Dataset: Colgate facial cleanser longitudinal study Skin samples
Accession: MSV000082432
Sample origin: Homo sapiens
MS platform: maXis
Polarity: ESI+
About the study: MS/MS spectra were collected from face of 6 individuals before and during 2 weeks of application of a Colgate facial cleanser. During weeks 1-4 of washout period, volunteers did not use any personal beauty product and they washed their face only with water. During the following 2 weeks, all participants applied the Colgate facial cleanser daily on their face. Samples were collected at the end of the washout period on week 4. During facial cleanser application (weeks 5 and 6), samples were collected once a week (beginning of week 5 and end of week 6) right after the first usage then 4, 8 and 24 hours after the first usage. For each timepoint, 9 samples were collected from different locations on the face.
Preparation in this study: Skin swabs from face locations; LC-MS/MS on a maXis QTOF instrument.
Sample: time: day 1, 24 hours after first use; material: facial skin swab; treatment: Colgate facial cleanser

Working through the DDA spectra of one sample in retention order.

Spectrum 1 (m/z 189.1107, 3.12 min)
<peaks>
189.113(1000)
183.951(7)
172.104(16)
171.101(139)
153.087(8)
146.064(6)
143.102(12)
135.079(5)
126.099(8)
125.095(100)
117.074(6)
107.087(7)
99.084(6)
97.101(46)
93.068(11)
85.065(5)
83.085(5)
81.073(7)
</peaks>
Azelaic acid, C9H16O4, [M+H]+, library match (level 2). SMILES C(=O)(O)CCCCCCCC(=O)O Shorthand FA 9:1;O2. (Lipids and lipid-like molecules > Fatty Acyls).
Fragment ions: 83.085 C6H11+ | 85.065 C5H9O+ | 97.101 C7H13+ | 125.095 C8H13O+ | 171.101 C9H15O3+ | 189.113 precursor

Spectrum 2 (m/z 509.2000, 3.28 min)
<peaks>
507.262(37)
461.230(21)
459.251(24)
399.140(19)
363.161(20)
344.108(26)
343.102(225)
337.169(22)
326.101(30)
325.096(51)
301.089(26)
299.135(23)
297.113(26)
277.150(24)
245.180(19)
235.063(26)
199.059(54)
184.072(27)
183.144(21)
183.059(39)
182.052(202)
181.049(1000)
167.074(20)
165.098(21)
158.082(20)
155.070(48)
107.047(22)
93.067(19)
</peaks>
Ion C25H33O11+, likely [M+H]+ of C25H32O11; structure open. Likely class: Tannins. Estimated probability 0.94.
Fragment ions: 155.070 C8H11O3+ | 181.049 C9H9O4+ | 199.059 C9H11O5+ | 343.102 C15H19O9+

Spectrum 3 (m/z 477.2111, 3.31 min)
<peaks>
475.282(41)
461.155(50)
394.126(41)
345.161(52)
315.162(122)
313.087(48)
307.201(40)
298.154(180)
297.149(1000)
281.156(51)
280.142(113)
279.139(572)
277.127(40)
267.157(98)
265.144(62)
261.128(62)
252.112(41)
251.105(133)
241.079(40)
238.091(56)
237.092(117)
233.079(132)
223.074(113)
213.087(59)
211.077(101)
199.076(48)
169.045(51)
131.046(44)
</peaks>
Ion C25H33O9+, likely [M+H]+ of C25H32O9; structure open. Estimated probability 0.96.
Fragment ions: 199.076 C13H11O2+ | 223.074 C15H11O2+ | 233.079 C13H13O4+ | 237.092 C16H13O2+ | 251.105 C17H15O2+ | 261.128 C19H17O+ | 265.144 C15H21O4+ | 267.157 C15H23O4+ | 279.139 C19H19O2+ | 297.149 C19H21O3+

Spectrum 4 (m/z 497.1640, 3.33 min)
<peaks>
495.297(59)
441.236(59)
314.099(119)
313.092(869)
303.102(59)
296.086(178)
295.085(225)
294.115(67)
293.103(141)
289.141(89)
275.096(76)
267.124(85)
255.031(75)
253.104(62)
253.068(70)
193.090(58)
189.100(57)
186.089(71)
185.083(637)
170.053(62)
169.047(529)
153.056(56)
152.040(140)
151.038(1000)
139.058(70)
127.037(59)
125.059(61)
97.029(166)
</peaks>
Ion C23H29O12+, likely [M+H]+ of C23H28O12; structure open. Likely class: Tannins. Estimated probability 0.95.
Fragment ions: 97.029 C5H5O2+ | 125.059 C7H9O2+ | 151.038 C8H7O3+ | 153.056 C8H9O3+ | 267.124 C14H19O5+ | 275.096 C8H19O10+ | 289.141 C17H21O4+ | 293.103 C15H17O6+ | 303.102 C20H15O3+ | 313.092 C14H17O8+
Possible structures for C23H28O12 [M+H]+ (probability): COc1cc(C(=O)OCC2OC(Oc3cc(OC)c(OC)c(OC)c3)C(O)C(O)C2O)ccc1O, p=0.44 | not listed, p=0.56

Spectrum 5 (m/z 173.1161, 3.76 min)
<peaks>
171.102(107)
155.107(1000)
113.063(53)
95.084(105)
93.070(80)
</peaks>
Best ion formula, uncertain: C9H17O3+. Estimated probability 0.54.
Fragment ions: 93.070 C7H9+ | 155.107 C9H15O2+

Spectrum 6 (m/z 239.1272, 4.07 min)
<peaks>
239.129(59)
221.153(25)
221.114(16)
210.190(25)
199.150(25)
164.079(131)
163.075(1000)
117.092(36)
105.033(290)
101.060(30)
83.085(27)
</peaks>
Ion formula C13H19O4+; adduct and structure open. Likely class: Benzene and substituted derivatives. Estimated probability 1.00.
Fragment ions: 105.033 C7H5O+ | 163.075 C10H11O2+ | 239.129 precursor

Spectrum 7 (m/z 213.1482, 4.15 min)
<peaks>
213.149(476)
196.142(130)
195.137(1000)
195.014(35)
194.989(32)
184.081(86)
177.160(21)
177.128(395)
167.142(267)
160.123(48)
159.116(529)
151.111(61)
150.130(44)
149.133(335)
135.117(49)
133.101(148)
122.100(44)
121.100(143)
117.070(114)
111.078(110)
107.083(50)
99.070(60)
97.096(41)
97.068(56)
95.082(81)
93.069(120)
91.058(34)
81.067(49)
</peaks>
Ion formula C12H21O3+; adduct and structure open. Estimated probability 1.00.
Fragment ions: 93.069 C7H9+ | 117.070 C9H9+ | 121.100 C9H13+ | 133.101 C10H13+ | 135.117 C10H15+ | 149.133 C11H17+ | 151.111 C10H15O+ | 159.116 C12H15+ | 167.142 C11H19O+ | 177.128 C12H17O+ | 195.137 C12H19O2+ | 213.149 precursor

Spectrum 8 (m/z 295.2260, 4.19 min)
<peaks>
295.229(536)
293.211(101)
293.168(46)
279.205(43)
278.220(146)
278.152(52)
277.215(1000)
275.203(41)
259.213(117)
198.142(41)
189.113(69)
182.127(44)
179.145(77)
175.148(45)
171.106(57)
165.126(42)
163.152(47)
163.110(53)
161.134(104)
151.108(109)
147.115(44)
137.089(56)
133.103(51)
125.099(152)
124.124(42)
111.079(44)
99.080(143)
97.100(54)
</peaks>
Ion C18H31O3+, likely [M+H]+ of C18H30O3; structure open. Likely class: Fatty Acyls. Estimated probability 0.90.
Fragment ions: 97.100 C7H13+ | 99.080 C6H11O+ | 165.126 C11H17O+ | 175.148 C13H19+ | 277.215 C18H29O2+ | 295.229 precursor

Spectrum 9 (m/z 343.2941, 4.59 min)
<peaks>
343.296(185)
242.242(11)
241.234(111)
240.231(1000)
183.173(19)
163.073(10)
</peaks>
Ion formula C19H39N2O3+; adduct and structure open. Likely class: Carboxylic acids and derivatives. Estimated probability 1.00.
Fragment ions: 240.231 C15H30NO+ | 343.296 precursor

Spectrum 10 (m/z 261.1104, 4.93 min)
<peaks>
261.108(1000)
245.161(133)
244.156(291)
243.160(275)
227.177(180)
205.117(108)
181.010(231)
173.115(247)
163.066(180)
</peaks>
Unknown.

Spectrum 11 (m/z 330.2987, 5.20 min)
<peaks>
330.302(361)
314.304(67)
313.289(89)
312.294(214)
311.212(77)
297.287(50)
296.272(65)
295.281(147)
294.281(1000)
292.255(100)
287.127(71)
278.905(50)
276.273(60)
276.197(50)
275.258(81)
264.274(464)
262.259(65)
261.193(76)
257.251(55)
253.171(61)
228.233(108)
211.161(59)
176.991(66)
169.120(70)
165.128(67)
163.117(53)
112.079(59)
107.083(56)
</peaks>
Ion formula C19H40NO3+; adduct and structure open. Estimated probability 0.94.
Fragment ions: 165.128 C11H17O+ | 228.233 C14H30NO+ | 275.258 C16H35O3+ | 294.281 C19H36NO+ | 330.302 precursor

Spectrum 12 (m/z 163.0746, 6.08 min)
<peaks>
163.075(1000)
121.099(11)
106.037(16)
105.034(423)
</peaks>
Ion formula C10H11O2+; adduct and structure open. May be an in-source fragment. Estimated probability 0.95.
Fragment ions: 105.034 C7H5O+ | 163.075 precursor

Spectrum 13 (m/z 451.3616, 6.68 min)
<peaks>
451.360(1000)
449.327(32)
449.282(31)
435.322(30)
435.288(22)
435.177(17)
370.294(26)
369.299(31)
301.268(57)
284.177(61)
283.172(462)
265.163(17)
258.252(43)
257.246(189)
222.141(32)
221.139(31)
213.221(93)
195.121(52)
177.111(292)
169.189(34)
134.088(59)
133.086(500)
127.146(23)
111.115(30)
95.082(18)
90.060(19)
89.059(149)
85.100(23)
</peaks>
Ion C24H51O7+, likely [M+H]+ of C24H50O7; structure open. Likely class: Organooxygen compounds. Estimated probability 0.95.
Fragment ions: 85.100 C6H13+ | 195.121 C8H19O5+ | 213.221 C14H29O+ | 257.246 C16H33O2+ | 369.299 C22H41O4+ | 451.360 precursor
Possible structures for C24H50O7 [M+H]+ (probability): Hexaethylene glycol monododecyl ether, CCCCCCCCCCCCOCCOCCOCCOCCOCCOCCO, p=0.46 | not listed, p=0.54

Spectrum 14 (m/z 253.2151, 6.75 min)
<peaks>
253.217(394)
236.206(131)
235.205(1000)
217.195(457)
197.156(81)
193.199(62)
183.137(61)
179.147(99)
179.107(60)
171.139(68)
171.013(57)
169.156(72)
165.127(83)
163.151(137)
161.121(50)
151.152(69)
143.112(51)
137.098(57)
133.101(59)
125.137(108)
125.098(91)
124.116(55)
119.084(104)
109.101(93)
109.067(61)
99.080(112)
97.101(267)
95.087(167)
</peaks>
Ion formula C16H29O2+; adduct and structure open. Estimated probability 0.99.
Fragment ions: 97.101 C7H13+ | 99.080 C6H11O+ | 109.101 C8H13+ | 119.084 C9H11+ | 133.101 C10H13+ | 165.127 C11H17O+ | 183.137 C11H19O2+ | 217.195 C16H25+ | 235.205 C16H27O+ | 253.217 precursor

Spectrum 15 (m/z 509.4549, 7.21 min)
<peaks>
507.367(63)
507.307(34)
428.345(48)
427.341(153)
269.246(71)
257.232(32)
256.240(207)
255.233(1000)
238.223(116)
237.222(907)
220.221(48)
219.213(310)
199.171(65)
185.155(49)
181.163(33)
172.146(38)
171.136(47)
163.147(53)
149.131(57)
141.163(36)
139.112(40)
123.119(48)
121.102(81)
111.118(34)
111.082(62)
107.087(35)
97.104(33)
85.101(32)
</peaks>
Ion formula C32H61O4+; adduct and structure open. Estimated probability 1.00.
Fragment ions: 121.102 C9H13+ | 149.131 C11H17+ | 163.147 C12H19+ | 199.171 C12H23O2+ | 237.222 C16H29O+ | 255.233 C16H31O2+ | 269.246 C17H33O2+

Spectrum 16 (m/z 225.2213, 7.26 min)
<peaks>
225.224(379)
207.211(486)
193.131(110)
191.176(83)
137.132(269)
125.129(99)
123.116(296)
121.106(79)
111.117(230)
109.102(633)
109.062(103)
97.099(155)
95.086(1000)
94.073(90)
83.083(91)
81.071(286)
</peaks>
Ion formula C15H29O+; adduct and structure open. Estimated probability 1.00.
Fragment ions: 81.071 C6H9+ | 95.086 C7H11+ | 109.102 C8H13+ | 111.117 C8H15+ | 123.116 C9H15+ | 137.132 C10H17+ | 207.211 C15H27+ | 225.224 precursor

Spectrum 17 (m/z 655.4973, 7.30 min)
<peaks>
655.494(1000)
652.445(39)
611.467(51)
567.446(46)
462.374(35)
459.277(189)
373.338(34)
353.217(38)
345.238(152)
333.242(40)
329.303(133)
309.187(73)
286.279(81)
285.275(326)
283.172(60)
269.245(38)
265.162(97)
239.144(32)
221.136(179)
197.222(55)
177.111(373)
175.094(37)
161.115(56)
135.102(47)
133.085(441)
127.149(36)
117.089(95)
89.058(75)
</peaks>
Ion C34H71O11+, likely [M+H]+ of C34H70O11; structure open. Likely class: Organooxygen compounds. Estimated probability 0.96.
Fragment ions: 89.058 C4H9O2+ | 133.085 C6H13O3+ | 135.102 C6H15O3+ | 177.111 C8H17O4+ | 221.136 C10H21O5+ | 239.144 C17H19O+ | 329.303 C20H41O3+ | 333.242 C21H33O3+ | 353.217 C16H33O8+ | 459.277 C20H43O11+ | 567.446 C30H63O9+ | 611.467 C32H67O10+ | 655.494 precursor
Possible structures for C34H70O11 [M+H]+ (probability): CCCCCCCCCCCCCCOCCOCCOCCOCCOCCOCCOCCOCCOCCOCCO, p=0.26 | not listed, p=0.74

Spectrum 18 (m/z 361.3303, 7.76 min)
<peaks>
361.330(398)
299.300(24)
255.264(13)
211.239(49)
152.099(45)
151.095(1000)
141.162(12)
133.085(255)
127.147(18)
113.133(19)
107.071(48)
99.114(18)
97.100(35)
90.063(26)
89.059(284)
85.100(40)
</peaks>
Ion formula C21H45O4+; adduct and structure open. Likely class: Organooxygen compounds. Estimated probability 1.00.
Fragment ions: 85.100 C6H13+ | 107.071 C4H11O3+ | 151.095 C6H15O4+ | 361.330 precursor

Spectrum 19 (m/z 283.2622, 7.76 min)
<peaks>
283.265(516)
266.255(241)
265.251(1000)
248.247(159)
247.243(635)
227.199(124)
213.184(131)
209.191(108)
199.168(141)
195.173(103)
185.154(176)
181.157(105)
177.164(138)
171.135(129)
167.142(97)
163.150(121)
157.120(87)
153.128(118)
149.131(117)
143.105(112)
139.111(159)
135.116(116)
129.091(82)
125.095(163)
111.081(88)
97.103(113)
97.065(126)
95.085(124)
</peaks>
Ion formula C18H35O2+; adduct and structure open. Estimated probability 1.00.
Fragment ions: 95.085 C7H11+ | 97.065 C6H9O+ | 111.081 C7H11O+ | 125.095 C8H13O+ | 129.091 C7H13O2+ | 135.116 C10H15+ | 139.111 C9H15O+ | 143.105 C8H15O2+ | 149.131 C11H17+ | 153.128 C10H17O+ | 167.142 C11H19O+ | 181.157 C12H21O+ | 185.154 C11H21O2+ | 195.173 C13H23O+ | 199.168 C12H23O2+ | 209.191 C14H25O+ | 213.184 C13H25O2+ | 227.199 C14H27O2+ | 247.243 C18H31+ | 265.251 C18H33O+ | 283.265 precursor

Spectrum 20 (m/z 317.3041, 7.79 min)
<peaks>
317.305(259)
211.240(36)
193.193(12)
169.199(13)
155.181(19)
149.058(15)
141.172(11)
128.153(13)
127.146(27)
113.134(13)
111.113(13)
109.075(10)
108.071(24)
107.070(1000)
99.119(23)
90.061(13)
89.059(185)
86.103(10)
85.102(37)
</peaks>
Ion C19H41O3+, likely [M+H]+ of C19H40O3; structure open. Estimated probability 0.98.
Fragment ions: 107.070 C4H11O3+ | 317.305 precursor
Possible structures for C19H40O3 [M+H]+ (probability): 2-(2-pentadecoxyethoxy)ethanol, CCCCCCCCCCCCCCCOCCOCCO, p=0.50 | 2-[2-(3,7,11-trimethyldodecoxy)ethoxy]ethanol, CC(C)CCCC(C)CCCC(C)CCOCCOCCO, p=0.04 | not listed, p=0.46
